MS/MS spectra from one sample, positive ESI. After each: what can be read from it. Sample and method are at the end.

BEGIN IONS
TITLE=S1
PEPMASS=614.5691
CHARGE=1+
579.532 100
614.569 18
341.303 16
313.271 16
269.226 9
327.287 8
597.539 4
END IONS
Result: Ion formula probably C37H76NO5+. Retention 508 s.
Fragment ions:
269.226 = C20H29+
313.271 = C19H37O3+
327.287 = C20H39O3+
341.303 = C21H41O3+
579.532 = C37H71O4+ (loss of H2O + NH3)
614.569 = C37H76NO5+ precursor

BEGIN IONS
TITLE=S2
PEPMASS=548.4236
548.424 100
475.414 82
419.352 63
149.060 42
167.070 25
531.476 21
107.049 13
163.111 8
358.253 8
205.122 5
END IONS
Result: Unknown. Retention 510 s.

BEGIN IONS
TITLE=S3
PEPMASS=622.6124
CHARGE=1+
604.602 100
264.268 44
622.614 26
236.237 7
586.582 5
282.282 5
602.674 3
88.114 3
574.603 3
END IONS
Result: C40H80NO3+; most likely C40H79NO3 as [M+H]+. No structure assigned. Confidence 0.98. Retention 510 s.
Fragment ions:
236.237 = C16H30N+
264.268 = C18H34N+
604.602 = C40H78NO2+ (loss of H2O)
622.614 = C40H80NO3+ precursor

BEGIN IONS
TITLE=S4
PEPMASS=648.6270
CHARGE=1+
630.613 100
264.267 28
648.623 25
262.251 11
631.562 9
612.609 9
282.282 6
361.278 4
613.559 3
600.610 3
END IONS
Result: C42H82NO3+; most likely C42H81NO3 as [M+H]+. No structure assigned. Confidence 0.99. Retention 510 s.
Fragment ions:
262.251 = C18H32N+
264.267 = C18H34N+
612.609 = C42H78NO+ (loss of 2 H2O)
630.613 = C42H80NO2+ (loss of H2O)
648.623 = C42H82NO3+ precursor

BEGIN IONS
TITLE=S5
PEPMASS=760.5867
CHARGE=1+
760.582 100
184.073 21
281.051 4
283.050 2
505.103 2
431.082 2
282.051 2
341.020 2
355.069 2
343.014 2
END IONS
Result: [M+H]+ of PC 34:1, C42H82NO8P (rule-based lipid annotation). Retention 518 s.
Fragment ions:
184.073 = C5H15NO4P+
760.582 = C42H83NO8P+ precursor

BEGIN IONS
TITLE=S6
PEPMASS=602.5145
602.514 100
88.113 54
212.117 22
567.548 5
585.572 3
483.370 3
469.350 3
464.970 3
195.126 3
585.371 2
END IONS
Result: No confident match or formula. Retention 540 s.

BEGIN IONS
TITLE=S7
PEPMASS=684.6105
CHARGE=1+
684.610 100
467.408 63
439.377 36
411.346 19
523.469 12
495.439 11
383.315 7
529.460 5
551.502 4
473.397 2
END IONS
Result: [M+NH4]+ of TG 38:0, C41H78O6 (rule-based lipid annotation). Sum composition; the individual chains are not resolved. Retention 548 s.
Fragment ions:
383.315 = C23H43O4+
411.346 = C25H47O4+
439.377 = C27H51O4+
467.408 = C29H55O4+
495.439 = C31H59O4+ (loss of C10H23NO2)
523.469 = C33H63O4+ (loss of C8H19NO2)
551.502 = C35H67O4+ (loss of C6H15NO2)
684.610 = C41H82NO6+ precursor

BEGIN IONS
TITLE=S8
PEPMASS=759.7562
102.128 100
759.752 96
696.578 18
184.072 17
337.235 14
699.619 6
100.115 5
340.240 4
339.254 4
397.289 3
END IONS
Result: No confident match or formula. Retention 554 s.

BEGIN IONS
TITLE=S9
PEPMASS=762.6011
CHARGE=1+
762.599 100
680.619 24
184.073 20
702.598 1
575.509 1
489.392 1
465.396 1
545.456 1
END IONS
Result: phosphatidylcholine; PC 34:0; C42H84NO8P; [M+H]+. Retention 566 s.
Fragment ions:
184.073 = C5H15NO4P+
680.619 = C42H82NO5+ (loss of H3O3P)
762.599 = C42H85NO8P+ precursor

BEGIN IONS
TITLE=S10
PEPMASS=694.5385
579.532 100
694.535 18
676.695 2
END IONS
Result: Not annotated. Retention 572 s.

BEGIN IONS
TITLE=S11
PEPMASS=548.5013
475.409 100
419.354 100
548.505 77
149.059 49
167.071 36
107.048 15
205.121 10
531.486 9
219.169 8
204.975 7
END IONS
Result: Unknown. Retention 578 s.

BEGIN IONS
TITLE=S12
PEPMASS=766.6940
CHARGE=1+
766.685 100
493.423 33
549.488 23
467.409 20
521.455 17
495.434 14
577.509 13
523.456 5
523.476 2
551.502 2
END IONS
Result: The ion is C47H92NO6+. Confidence 1.00. Retention 591 s.
Fragment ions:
467.409 = C29H55O4+
493.423 = C31H57O4+
521.455 = C33H61O4+
549.488 = C35H65O4+
551.502 = C35H67O4+
577.509 = C36H67NO4+•
766.685 = C47H92NO6+ precursor

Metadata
Sample origin: Homo sapiens
Material: subretinal fluid
Clinical group: control
Dataset: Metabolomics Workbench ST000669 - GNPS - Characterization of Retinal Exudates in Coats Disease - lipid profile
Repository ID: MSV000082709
